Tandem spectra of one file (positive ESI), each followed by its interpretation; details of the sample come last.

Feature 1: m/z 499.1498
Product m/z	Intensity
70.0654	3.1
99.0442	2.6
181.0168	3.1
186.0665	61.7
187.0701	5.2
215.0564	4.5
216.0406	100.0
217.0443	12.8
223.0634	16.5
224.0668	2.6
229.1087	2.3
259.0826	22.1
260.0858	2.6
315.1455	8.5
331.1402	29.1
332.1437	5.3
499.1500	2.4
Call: Not annotated. RT 222 s.

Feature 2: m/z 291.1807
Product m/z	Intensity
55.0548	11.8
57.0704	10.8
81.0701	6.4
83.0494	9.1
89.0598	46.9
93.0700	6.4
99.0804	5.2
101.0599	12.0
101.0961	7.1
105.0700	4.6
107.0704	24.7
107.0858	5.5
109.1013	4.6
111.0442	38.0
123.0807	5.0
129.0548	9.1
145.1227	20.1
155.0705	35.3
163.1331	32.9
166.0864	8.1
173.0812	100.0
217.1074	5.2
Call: C14H27O6+; most likely C14H26O6 as [M+H]+. No structure assigned. RT 236 s.
Ranked candidates for C14H26O6 [M+H]+: 46% 6-[2-(2-butoxyethoxy)ethoxy]-6-oxohexanoic acid, CCCCOCCOCCOC(=O)CCCCC(=O)O; 54% not listed
Assigned peaks: 55.0548 C4H7+; 57.0704 C4H9+; 81.0701 C6H9+; 83.0494 C5H7O+; 89.0598 C4H9O2+; 93.0700 C7H9+ loss of C7H18O6; 99.0804 C6H11O+ loss of C8H16O5; 101.0599 C5H9O2+ loss of C9H18O4; 101.0961 C6H13O+ loss of C8H14O5; 105.0700 C8H9+ loss of C6H18O6; 107.0704 C4H11O3+ loss of C10H16O3; 107.0858 C8H11+ loss of C6H16O6; 109.1013 C8H13+ loss of C6H14O6; 111.0442 C6H7O2+ loss of C8H20O4; 123.0807 C8H11O+ loss of C6H16O5; 129.0548 C6H9O3+ loss of C8H18O3; 145.1227 C8H17O2+ loss of C6H10O4; 155.0705 C8H11O3+ loss of C6H16O3; 163.1331 C8H19O3+ loss of C6H8O3; 173.0812 C8H13O4+ loss of C6H14O2; 217.1074 C10H17O5+ loss of C4H10O

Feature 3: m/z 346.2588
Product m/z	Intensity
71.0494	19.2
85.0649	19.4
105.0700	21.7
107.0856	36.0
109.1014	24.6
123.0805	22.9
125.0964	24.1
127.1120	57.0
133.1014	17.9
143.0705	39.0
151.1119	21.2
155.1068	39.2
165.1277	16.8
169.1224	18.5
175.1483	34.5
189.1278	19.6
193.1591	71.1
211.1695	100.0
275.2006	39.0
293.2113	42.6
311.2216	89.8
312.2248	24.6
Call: C18H36NO5+; most likely C18H32O5 as [M+NH4]+. No structure assigned. RT 213 s.
Assigned peaks: 71.0494 C4H7O+; 85.0649 C5H9O+; 105.0700 C8H9+; 107.0856 C8H11+; 109.1014 C8H13+; 123.0805 C8H11O+; 125.0964 C8H13O+; 127.1120 C8H15O+; 133.1014 C10H13+; 143.0705 C7H11O3+; 151.1119 C10H15O+ loss of C8H21NO4; 155.1068 C9H15O2+ loss of C9H21NO3; 165.1277 C11H17O+ loss of C7H19NO4; 169.1224 C10H17O2+ loss of C8H19NO3; 175.1483 C13H19+ loss of C5H17NO5; 189.1278 C13H17O+ loss of C5H19NO4; 211.1695 C13H23O2+ loss of C5H13NO3; 275.2006 C18H27O2+ loss of H9NO3; 293.2113 C18H29O3+ loss of 2 H2O + NH3; 311.2216 C18H31O4+ loss of H2O + NH3

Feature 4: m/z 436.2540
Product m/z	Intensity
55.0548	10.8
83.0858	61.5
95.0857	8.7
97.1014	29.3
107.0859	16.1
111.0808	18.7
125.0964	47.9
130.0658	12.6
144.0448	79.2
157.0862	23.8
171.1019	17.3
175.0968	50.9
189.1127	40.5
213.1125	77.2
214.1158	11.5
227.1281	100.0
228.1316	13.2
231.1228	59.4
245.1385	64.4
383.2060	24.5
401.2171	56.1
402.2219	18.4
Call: The ion is C20H38NO9+. Likely class: Glycerolipids. RT 231 s.
Assigned peaks: 55.0548 C4H7+; 83.0858 C6H11+; 95.0857 C7H11+; 97.1014 C7H13+; 107.0859 C8H11+; 111.0808 C7H11O+; 125.0964 C8H13O+; 157.0862 C8H13O3+; 171.1019 C9H15O3+; 175.0968 C8H15O4+; 189.1127 C9H17O4+; 213.1125 C11H17O4+; 227.1281 C12H19O4+; 231.1228 C11H19O5+; 245.1385 C12H21O5+ loss of C8H17NO4; 383.2060 C20H31O7+ loss of 2 H2O + NH3; 401.2171 C20H33O8+ loss of H2O + NH3

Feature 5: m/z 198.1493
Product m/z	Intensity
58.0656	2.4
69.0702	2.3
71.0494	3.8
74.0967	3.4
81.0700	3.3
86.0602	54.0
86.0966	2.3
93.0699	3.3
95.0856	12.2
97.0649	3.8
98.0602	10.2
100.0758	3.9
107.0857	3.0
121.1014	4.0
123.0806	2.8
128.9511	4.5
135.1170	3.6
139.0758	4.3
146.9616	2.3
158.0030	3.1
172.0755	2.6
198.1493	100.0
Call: Tentative composition C11H20NO2+. RT 214 s.
Assigned peaks: 58.0656 C3H8N+ loss of C8H12O2; 69.0702 C5H9+ loss of C6H11NO2; 71.0494 C4H7O+ loss of C7H13NO; 74.0967 C4H12N+ loss of C7H8O2; 81.0700 C6H9+ loss of C5H11NO2; 86.0602 C4H8NO+ loss of C7H12O; 86.0966 C5H12N+ loss of C6H8O2; 93.0699 C7H9+ loss of C4H11NO2; 95.0856 C7H11+ loss of C4H9NO2; 97.0649 C6H9O+ loss of C5H11NO; 98.0602 C5H8NO+ loss of C6H12O; 100.0758 C5H10NO+ loss of C6H10O; 107.0857 C8H11+ loss of C3H9NO2; 121.1014 C9H13+ loss of C2H7NO2; 123.0806 C8H11O+ loss of C3H9NO; 135.1170 C10H15+ loss of CH5NO2; 139.0758 C8H11O2+ loss of C3H9N; 198.1493 C11H20NO2+ precursor

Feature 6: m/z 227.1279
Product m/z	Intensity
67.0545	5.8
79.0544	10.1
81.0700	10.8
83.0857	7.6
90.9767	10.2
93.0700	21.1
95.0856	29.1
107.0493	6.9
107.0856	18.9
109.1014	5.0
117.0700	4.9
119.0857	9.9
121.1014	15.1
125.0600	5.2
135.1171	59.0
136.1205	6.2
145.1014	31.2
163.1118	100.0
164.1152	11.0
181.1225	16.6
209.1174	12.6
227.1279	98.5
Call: The ion is C12H19O4+. RT 214 s.
Assigned peaks: 67.0545 C5H7+ loss of C7H12O4; 79.0544 C6H7+ loss of C6H12O4; 81.0700 C6H9+ loss of C6H10O4; 83.0857 C6H11+ loss of C6H8O4; 93.0700 C7H9+ loss of C5H10O4; 95.0856 C7H11+ loss of C5H8O4; 107.0493 C7H7O+ loss of C5H12O3; 107.0856 C8H11+ loss of C4H8O4; 109.1014 C8H13+ loss of C4H6O4; 117.0700 C9H9+ loss of C3H10O4; 119.0857 C9H11+ loss of C3H8O4; 121.1014 C9H13+ loss of C3H6O4; 125.0600 C7H9O2+ loss of C5H10O2; 135.1171 C10H15+ loss of C2H4O4; 145.1014 C11H13+ loss of CH6O4; 163.1118 C11H15O+ loss of CH2O2 + H2O; 181.1225 C11H17O2+ loss of CH2O2; 209.1174 C12H17O3+ loss of H2O; 227.1279 C12H19O4+ precursor

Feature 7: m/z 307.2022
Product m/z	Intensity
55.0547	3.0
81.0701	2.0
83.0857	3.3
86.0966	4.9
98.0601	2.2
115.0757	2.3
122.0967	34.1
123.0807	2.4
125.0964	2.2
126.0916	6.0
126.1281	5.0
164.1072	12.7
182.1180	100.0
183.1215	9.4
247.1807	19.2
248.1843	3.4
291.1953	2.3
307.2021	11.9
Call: Tentative composition C17H27N2O3+. RT 221 s.
Assigned peaks: 86.0966 C5H12N+; 122.0967 C8H12N+ loss of C9H15NO3; 126.0916 C7H12NO+ loss of C10H15NO2; 126.1281 C8H16N+ loss of C9H11NO3; 164.1072 C10H14NO+ loss of C7H13NO2; 182.1180 C10H16NO2+ loss of C7H11NO; 247.1807 C15H23N2O+ loss of C2H4O2; 307.2021 C17H27N2O3+ precursor

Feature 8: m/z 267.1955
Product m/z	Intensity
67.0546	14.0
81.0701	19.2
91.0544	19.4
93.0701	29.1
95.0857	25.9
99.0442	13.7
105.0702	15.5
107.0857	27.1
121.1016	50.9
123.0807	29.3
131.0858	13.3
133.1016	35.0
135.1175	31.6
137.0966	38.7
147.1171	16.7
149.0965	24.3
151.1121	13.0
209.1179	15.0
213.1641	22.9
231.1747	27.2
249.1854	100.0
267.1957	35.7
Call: The ion is C16H27O3+. RT 237 s.
Assigned peaks: 67.0546 C5H7+; 81.0701 C6H9+ loss of C10H18O3; 91.0544 C7H7+ loss of C9H20O3; 93.0701 C7H9+ loss of C9H18O3; 95.0857 C7H11+ loss of C9H16O3; 99.0442 C5H7O2+ loss of C11H20O; 105.0702 C8H9+ loss of C8H18O3; 107.0857 C8H11+ loss of C8H16O3; 121.1016 C9H13+ loss of C7H14O3; 123.0807 C8H11O+ loss of C8H16O2; 131.0858 C10H11+ loss of C6H16O3; 133.1016 C10H13+ loss of C6H14O3; 135.1175 C10H15+ loss of C6H12O3; 137.0966 C9H13O+ loss of C7H14O2; 147.1171 C11H15+ loss of C5H12O3; 149.0965 C10H13O+ loss of C6H14O2; 151.1121 C10H15O+ loss of C6H12O2; 209.1179 C12H17O3+ loss of C4H10; 213.1641 C16H21+ loss of 3 H2O; 231.1747 C16H23O+ loss of 2 H2O; 249.1854 C16H25O2+ loss of H2O; 267.1957 C16H27O3+ precursor

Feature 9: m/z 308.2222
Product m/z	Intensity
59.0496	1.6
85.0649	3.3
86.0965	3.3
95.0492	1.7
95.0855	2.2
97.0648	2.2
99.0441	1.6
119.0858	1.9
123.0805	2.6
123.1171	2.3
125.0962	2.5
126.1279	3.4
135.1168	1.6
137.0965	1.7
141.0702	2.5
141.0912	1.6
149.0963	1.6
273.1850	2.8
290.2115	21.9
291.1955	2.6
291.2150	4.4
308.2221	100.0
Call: The ion is C18H30NO3+. RT 212 s.
Assigned peaks: 59.0496 C3H7O+; 85.0649 C5H9O+; 86.0965 C5H12N+; 95.0492 C6H7O+; 95.0855 C7H11+; 97.0648 C6H9O+; 99.0441 C5H7O2+; 119.0858 C9H11+ loss of C9H19NO3; 123.0805 C8H11O+ loss of C10H19NO2; 123.1171 C9H15+ loss of C9H15NO3; 125.0962 C8H13O+ loss of C10H17NO2; 126.1279 C8H16N+ loss of C10H14O3; 135.1168 C10H15+ loss of C8H15NO3; 137.0965 C9H13O+ loss of C9H17NO2; 141.0702 C11H9+ loss of C7H21NO3; 141.0912 C8H13O2+ loss of C10H17NO; 149.0963 C10H13O+ loss of C8H17NO2; 273.1850 C18H25O2+ loss of H2O + NH3; 290.2115 C18H28NO2+ loss of H2O; 291.1955 C18H27O3+ loss of NH3; 308.2221 C18H30NO3+ precursor

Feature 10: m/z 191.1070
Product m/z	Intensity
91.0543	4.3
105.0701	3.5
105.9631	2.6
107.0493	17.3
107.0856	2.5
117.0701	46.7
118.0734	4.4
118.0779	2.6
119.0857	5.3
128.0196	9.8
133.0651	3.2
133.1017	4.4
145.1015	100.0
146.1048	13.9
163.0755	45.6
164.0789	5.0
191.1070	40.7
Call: The ion is C12H15O2+. RT 210 s.
Assigned peaks: 91.0543 C7H7+ loss of C5H8O2; 107.0493 C7H7O+ loss of C5H8O; 117.0701 C9H9+ loss of C3H6O2; 119.0857 C9H11+ loss of C3H4O2; 133.1017 C10H13+ loss of C2H2O2; 145.1015 C11H13+ loss of CH2O2; 163.0755 C10H11O2+ loss of C2H4; 191.1070 C12H15O2+ precursor

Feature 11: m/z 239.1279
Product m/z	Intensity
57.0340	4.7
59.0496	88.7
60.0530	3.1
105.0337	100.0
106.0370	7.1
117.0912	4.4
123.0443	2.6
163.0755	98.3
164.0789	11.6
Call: C13H19O4+; most likely C13H18O4 as [M+H]+. No structure assigned. RT 237 s.
Ranked candidates for C13H18O4 [M+H]+: 5% 1-(1-hydroxypropan-2-yloxy)propan-2-yl benzoate, CC(CO)OCC(C)OC(=O)c1ccccc1; 4% 3-(3-hydroxypropoxy)propyl benzoate, O=C(OCCCOCCCO)c1ccccc1; 3% 1-(2-hydroxypropoxy)propan-2-yl benzoate, CC(O)COCC(C)OC(=O)c1ccccc1; 88% not listed
Assigned peaks: 57.0340 C3H5O+ loss of C10H14O3; 59.0496 C3H7O+ loss of C10H12O3; 105.0337 C7H5O+ loss of C6H14O3; 117.0912 C6H13O2+ loss of C7H6O2; 163.0755 C10H11O2+ loss of C3H8O2

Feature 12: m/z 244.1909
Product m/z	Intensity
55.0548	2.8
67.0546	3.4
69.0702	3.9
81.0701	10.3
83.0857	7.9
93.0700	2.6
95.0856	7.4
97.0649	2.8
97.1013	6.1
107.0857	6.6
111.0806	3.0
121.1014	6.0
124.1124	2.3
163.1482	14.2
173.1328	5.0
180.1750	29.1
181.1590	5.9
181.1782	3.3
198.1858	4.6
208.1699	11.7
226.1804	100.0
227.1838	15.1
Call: C13H26NO3+; most likely C13H25NO3 as [M+H]+. No structure assigned. RT 229 s.
Ranked candidates for C13H25NO3 [M+H]+: 21% 13-amino-13-oxotridecanoic acid, NC(=O)CCCCCCCCCCCC(=O)O (in silico); 79% not listed
Assigned peaks: 81.0701 C6H9+ loss of C7H17NO3; 83.0857 C6H11+ loss of C7H15NO3; 95.0856 C7H11+ loss of C6H15NO3; 97.1013 C7H13+ loss of C6H13NO3; 107.0857 C8H11+ loss of C5H15NO3; 121.1014 C9H13+ loss of C4H13NO3; 163.1482 C12H19+ loss of CH7NO3; 173.1328 C13H17+ loss of H9NO3; 180.1750 C12H22N+ loss of CH2O2 + H2O; 181.1590 C12H21O+ loss of CH5NO2; 198.1858 C12H24NO+ loss of CH2O2; 208.1699 C13H22NO+ loss of 2 H2O; 226.1804 C13H24NO2+ loss of H2O

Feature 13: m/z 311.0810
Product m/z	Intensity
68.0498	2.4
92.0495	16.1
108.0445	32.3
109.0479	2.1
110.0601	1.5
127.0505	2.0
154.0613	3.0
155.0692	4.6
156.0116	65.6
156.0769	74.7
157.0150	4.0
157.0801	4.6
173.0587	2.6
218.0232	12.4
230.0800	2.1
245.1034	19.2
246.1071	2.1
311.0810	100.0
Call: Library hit: Sulfadimethoxine; C12H14N4O4S; [M+H]+; COc1cc(NS(=O)(=O)c2ccc(N)cc2)nc(OC)n1. The isomer Sulfadoxine (COc1ncnc(NS(=O)(=O)c2ccc(N)cc2)c1OC) fits about as well. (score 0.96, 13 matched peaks). RT 206 s.
Assigned peaks: 92.0495 C6H6N+; 108.0445 C6H6NO+; 110.0601 C6H8NO+; 127.0505 C5H7N2O2+ loss of C7H8N2O2S; 154.0613 C6H8N3O2+ loss of C6H7NO2S; 156.0116 C6H6NO2S+ loss of C6H9N3O2; 156.0769 C6H10N3O2+ loss of C6H5NO2S; 218.0232 C6H8N3O4S+ loss of C6H7N; 245.1034 C12H13N4O2+ loss of H2O2S; 311.0810 C12H15N4O4S+ precursor

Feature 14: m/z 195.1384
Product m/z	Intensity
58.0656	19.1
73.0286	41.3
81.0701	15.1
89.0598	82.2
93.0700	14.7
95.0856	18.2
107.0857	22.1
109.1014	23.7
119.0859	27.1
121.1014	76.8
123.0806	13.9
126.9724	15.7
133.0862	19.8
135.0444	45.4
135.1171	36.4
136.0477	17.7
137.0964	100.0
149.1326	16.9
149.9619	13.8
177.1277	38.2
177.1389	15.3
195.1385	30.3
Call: The ion is C12H19O2+. RT 219 s.
Assigned peaks: 73.0286 C3H5O2+ loss of C9H14; 81.0701 C6H9+ loss of C6H10O2; 93.0700 C7H9+ loss of C5H10O2; 95.0856 C7H11+ loss of C5H8O2; 107.0857 C8H11+ loss of C4H8O2; 109.1014 C8H13+ loss of C4H6O2; 119.0859 C9H11+ loss of C3H8O2; 121.1014 C9H13+ loss of C3H6O2; 123.0806 C8H11O+ loss of C4H8O; 135.1171 C10H15+ loss of C2H4O2; 137.0964 C9H13O+ loss of C3H6O; 149.1326 C11H17+ loss of CH2O2; 177.1277 C12H17O+ loss of H2O; 195.1385 C12H19O2+ precursor

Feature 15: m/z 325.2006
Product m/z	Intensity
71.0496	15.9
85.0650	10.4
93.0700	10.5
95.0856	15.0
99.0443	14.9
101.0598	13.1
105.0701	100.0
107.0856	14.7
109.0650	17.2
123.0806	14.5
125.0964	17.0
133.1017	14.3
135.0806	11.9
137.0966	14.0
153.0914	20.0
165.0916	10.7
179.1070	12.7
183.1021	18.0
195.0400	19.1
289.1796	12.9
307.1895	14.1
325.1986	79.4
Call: Not annotated. RT 208 s.

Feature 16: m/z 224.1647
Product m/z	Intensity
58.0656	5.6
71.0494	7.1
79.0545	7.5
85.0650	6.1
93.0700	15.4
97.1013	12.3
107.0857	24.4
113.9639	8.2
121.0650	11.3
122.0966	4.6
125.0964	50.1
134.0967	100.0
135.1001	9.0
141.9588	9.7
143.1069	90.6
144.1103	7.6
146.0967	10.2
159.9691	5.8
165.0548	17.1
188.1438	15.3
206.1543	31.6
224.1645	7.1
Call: The ion is C13H22NO2+. RT 232 s.
Assigned peaks: 58.0656 C3H8N+ loss of C10H14O2; 71.0494 C4H7O+ loss of C9H15NO; 79.0545 C6H7+ loss of C7H15NO2; 85.0650 C5H9O+ loss of C8H13NO; 93.0700 C7H9+ loss of C6H13NO2; 97.1013 C7H13+ loss of C6H9NO2; 107.0857 C8H11+ loss of C5H11NO2; 121.0650 C8H9O+ loss of C5H13NO; 122.0966 C8H12N+ loss of C5H10O2; 125.0964 C8H13O+ loss of C5H9NO; 134.0967 C9H12N+ loss of C4H10O2; 143.1069 C8H15O2+ loss of C5H7N; 146.0967 C10H12N+ loss of C3H10O2; 188.1438 C13H18N+ loss of 2 H2O; 206.1543 C13H20NO+ loss of H2O; 224.1645 C13H22NO2+ precursor

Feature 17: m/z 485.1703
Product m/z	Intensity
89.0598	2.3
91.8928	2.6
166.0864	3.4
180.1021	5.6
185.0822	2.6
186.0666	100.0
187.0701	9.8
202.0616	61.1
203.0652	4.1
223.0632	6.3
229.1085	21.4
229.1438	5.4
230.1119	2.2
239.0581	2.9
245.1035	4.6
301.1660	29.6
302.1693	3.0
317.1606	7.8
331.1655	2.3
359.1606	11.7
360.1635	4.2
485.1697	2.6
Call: Unassigned. RT 223 s.

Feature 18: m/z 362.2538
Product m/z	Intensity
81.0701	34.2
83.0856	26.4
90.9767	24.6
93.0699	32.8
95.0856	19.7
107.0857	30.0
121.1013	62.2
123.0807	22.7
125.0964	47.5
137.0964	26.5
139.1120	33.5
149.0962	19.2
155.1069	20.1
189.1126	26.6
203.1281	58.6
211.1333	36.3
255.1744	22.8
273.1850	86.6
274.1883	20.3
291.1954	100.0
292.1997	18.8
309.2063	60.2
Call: C18H36NO6+; most likely C18H32O6 as [M+NH4]+. No structure assigned. RT 221 s.
Ranked candidates for C18H32O6 [M+NH4]+: 15% delta14-10-PhytoF, CCC(O)C=CC1OC(C(O)CCCCCCCC(=O)O)CC1O; 7% delta14-9-PhytoF, CCC(O)C=CC(O)C1CC(O)C(CCCCCCCC(=O)O)O1; 4% FA 18:2+4O, CCC(O)C1CC(O)C(C=CC(O)CCCCCCCC(=O)O)O1; 3% 9-hydroxy-10-oxooctadecanedioic acid, O=C(O)CCCCCCCC(=O)C(O)CCCCCCCC(=O)O; 71% not listed
Assigned peaks: 81.0701 C6H9+; 83.0856 C6H11+; 93.0699 C7H9+; 95.0856 C7H11+; 107.0857 C8H11+; 121.1013 C9H13+; 123.0807 C8H11O+; 125.0964 C8H13O+; 137.0964 C9H13O+; 139.1120 C9H15O+; 149.0962 C10H13O+; 155.1069 C9H15O2+; 189.1126 C9H17O4+ loss of C9H19NO2; 203.1281 C10H19O4+ loss of C8H17NO2; 273.1850 C18H25O2+ loss of H11NO4; 291.1954 C18H27O3+ loss of H9NO3; 309.2063 C18H29O4+ loss of 2 H2O + NH3

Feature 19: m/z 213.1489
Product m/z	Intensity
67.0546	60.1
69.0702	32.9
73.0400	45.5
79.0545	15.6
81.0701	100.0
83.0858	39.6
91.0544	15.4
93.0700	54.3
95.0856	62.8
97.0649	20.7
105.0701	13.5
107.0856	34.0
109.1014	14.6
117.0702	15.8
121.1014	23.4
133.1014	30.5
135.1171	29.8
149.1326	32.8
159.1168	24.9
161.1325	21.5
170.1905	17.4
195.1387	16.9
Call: The ion is C12H21O3+. RT 233 s.
Assigned peaks: 67.0546 C5H7+ loss of C7H14O3; 69.0702 C5H9+ loss of C7H12O3; 79.0545 C6H7+ loss of C6H14O3; 81.0701 C6H9+ loss of C6H12O3; 83.0858 C6H11+ loss of C6H10O3; 91.0544 C7H7+ loss of C5H14O3; 93.0700 C7H9+ loss of C5H12O3; 95.0856 C7H11+ loss of C5H10O3; 97.0649 C6H9O+ loss of C6H12O2; 105.0701 C8H9+ loss of C4H12O3; 107.0856 C8H11+ loss of C4H10O3; 109.1014 C8H13+ loss of C4H8O3; 117.0702 C9H9+ loss of C3H12O3; 121.1014 C9H13+ loss of C3H8O3; 133.1014 C10H13+ loss of C2H8O3; 135.1171 C10H15+ loss of C2H6O3; 149.1326 C11H17+ loss of CH2O2 + H2O; 159.1168 C12H15+ loss of 3 H2O; 195.1387 C12H19O2+ loss of H2O

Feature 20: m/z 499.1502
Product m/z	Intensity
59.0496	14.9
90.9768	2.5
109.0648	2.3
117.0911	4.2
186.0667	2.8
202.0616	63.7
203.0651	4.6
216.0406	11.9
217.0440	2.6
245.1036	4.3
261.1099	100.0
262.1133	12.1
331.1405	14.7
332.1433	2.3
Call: Unknown. RT 235 s.

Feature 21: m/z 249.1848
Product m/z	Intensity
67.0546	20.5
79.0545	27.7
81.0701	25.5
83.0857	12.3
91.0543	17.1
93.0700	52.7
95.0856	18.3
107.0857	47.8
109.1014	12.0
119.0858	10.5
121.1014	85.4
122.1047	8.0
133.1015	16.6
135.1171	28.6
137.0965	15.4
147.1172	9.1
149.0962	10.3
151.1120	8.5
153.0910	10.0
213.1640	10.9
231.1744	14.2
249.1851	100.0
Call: The ion is C16H25O2+. RT 235 s.
Assigned peaks: 67.0546 C5H7+ loss of C11H18O2; 79.0545 C6H7+ loss of C10H18O2; 81.0701 C6H9+ loss of C10H16O2; 83.0857 C6H11+ loss of C10H14O2; 91.0543 C7H7+ loss of C9H18O2; 93.0700 C7H9+ loss of C9H16O2; 95.0856 C7H11+ loss of C9H14O2; 107.0857 C8H11+ loss of C8H14O2; 109.1014 C8H13+ loss of C8H12O2; 119.0858 C9H11+ loss of C7H14O2; 121.1014 C9H13+ loss of C7H12O2; 133.1015 C10H13+ loss of C6H12O2; 135.1171 C10H15+ loss of C6H10O2; 137.0965 C9H13O+ loss of C7H12O; 147.1172 C11H15+ loss of C5H10O2; 149.0962 C10H13O+ loss of C6H12O; 151.1120 C10H15O+ loss of C6H10O; 153.0910 C9H13O2+ loss of C7H12; 213.1640 C16H21+ loss of 2 H2O; 231.1744 C16H23O+ loss of H2O; 249.1851 C16H25O2+ precursor

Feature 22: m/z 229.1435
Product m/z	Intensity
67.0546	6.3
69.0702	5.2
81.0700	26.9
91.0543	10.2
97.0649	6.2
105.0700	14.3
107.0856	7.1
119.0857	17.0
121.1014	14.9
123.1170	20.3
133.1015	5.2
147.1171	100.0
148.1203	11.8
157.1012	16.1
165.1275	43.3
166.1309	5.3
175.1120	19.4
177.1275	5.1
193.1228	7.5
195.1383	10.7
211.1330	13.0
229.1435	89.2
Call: Tentative: FA 12:2;O2 (C12H20O4, [M+H]+). Only the carbons, unsaturation and extra oxygens of the chain are known. RT 220 s.
Assigned peaks: 67.0546 C5H7+ loss of C7H14O4; 69.0702 C5H9+ loss of C7H12O4; 81.0700 C6H9+ loss of C6H12O4; 91.0543 C7H7+ loss of C5H14O4; 97.0649 C6H9O+ loss of C6H12O3; 105.0700 C8H9+ loss of C4H12O4; 107.0856 C8H11+ loss of C4H10O4; 119.0857 C9H11+ loss of C3H10O4; 121.1014 C9H13+ loss of C3H8O4; 123.1170 C9H15+ loss of C3H6O4; 133.1015 C10H13+ loss of C2H8O4; 147.1171 C11H15+ loss of CH6O4; 157.1012 C12H13+ loss of H8O4; 165.1275 C11H17O+ loss of CH2O2 + H2O; 175.1120 C12H15O+ loss of 3 H2O; 193.1228 C12H17O2+ loss of 2 H2O; 229.1435 C12H21O4+ precursor

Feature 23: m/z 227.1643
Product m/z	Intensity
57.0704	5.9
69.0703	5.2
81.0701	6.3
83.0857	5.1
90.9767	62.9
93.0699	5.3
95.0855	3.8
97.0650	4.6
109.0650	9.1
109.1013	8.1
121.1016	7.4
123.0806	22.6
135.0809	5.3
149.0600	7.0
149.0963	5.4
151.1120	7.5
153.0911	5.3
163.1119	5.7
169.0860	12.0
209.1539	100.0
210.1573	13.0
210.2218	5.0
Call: C13H23O3+; most likely C13H22O3 as [M+H]+. No structure assigned. RT 227 s.
Assigned peaks: 57.0704 C4H9+ loss of C9H14O3; 69.0703 C5H9+ loss of C8H14O3; 81.0701 C6H9+ loss of C7H14O3; 83.0857 C6H11+ loss of C7H12O3; 93.0699 C7H9+ loss of C6H14O3; 97.0650 C6H9O+ loss of C7H14O2; 109.0650 C7H9O+ loss of C6H14O2; 109.1013 C8H13+ loss of C5H10O3; 121.1016 C9H13+ loss of C4H10O3; 123.0806 C8H11O+ loss of C5H12O2; 149.0963 C10H13O+ loss of C3H10O2; 151.1120 C10H15O+ loss of C3H8O2; 153.0911 C9H13O2+ loss of C4H10O; 163.1119 C11H15O+ loss of C2H8O2; 169.0860 C9H13O3+ loss of C4H10; 209.1539 C13H21O2+ loss of H2O

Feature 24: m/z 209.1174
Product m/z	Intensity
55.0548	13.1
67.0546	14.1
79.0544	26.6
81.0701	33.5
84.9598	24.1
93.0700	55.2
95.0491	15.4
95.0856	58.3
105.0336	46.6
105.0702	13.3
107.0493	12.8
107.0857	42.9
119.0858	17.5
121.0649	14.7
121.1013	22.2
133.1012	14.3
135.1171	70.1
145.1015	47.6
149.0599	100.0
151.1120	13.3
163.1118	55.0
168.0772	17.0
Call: The ion is C12H17O3+. RT 215 s.
Assigned peaks: 55.0548 C4H7+ loss of C8H10O3; 67.0546 C5H7+ loss of C7H10O3; 79.0544 C6H7+ loss of C6H10O3; 81.0701 C6H9+ loss of C6H8O3; 93.0700 C7H9+ loss of C5H8O3; 95.0491 C6H7O+ loss of C6H10O2; 95.0856 C7H11+ loss of C5H6O3; 105.0336 C7H5O+ loss of C5H12O2; 105.0702 C8H9+ loss of C4H8O3; 107.0493 C7H7O+ loss of C5H10O2; 107.0857 C8H11+ loss of C4H6O3; 119.0858 C9H11+ loss of C3H6O3; 121.0649 C8H9O+ loss of C4H8O2; 121.1013 C9H13+ loss of C3H4O3; 133.1012 C10H13+ loss of C2H4O3; 135.1171 C10H15+ loss of C2H2O3; 145.1015 C11H13+ loss of CH2O2 + H2O; 149.0599 C9H9O2+ loss of C3H8O; 151.1120 C10H15O+ loss of C2H2O2; 163.1118 C11H15O+ loss of CH2O2

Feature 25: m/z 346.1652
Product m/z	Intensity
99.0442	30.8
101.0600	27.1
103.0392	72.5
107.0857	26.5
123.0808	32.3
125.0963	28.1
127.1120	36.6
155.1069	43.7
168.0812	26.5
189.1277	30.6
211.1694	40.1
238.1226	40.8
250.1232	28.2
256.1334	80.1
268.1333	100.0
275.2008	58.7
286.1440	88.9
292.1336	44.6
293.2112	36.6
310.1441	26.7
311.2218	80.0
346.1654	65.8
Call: The ion is C19H24NO5+. RT 207 s.
Assigned peaks: 99.0442 C5H7O2+; 101.0600 C5H9O2+; 103.0392 C4H7O3+; 107.0857 C8H11+; 123.0808 C8H11O+; 125.0963 C8H13O+; 127.1120 C8H15O+; 155.1069 C9H15O2+ loss of C10H9NO3; 168.0812 C12H10N+ loss of C7H14O5; 189.1277 C13H17O+ loss of C6H7NO4; 238.1226 C16H16NO+ loss of C3H8O4; 250.1232 C17H16NO+ loss of C2H8O4; 256.1334 C16H18NO2+ loss of C3H6O3; 268.1333 C17H18NO2+ loss of C2H6O3; 286.1440 C17H20NO3+ loss of C2H4O2; 292.1336 C19H18NO2+ loss of 3 H2O; 310.1441 C19H20NO3+ loss of 2 H2O; 346.1654 C19H24NO5+ precursor

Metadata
Species: Homo sapiens
Mass spectrometer: Q Exactive
Study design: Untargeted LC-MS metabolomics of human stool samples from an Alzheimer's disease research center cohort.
Material: stool
Data set: U19 Stanford ADRC Samples
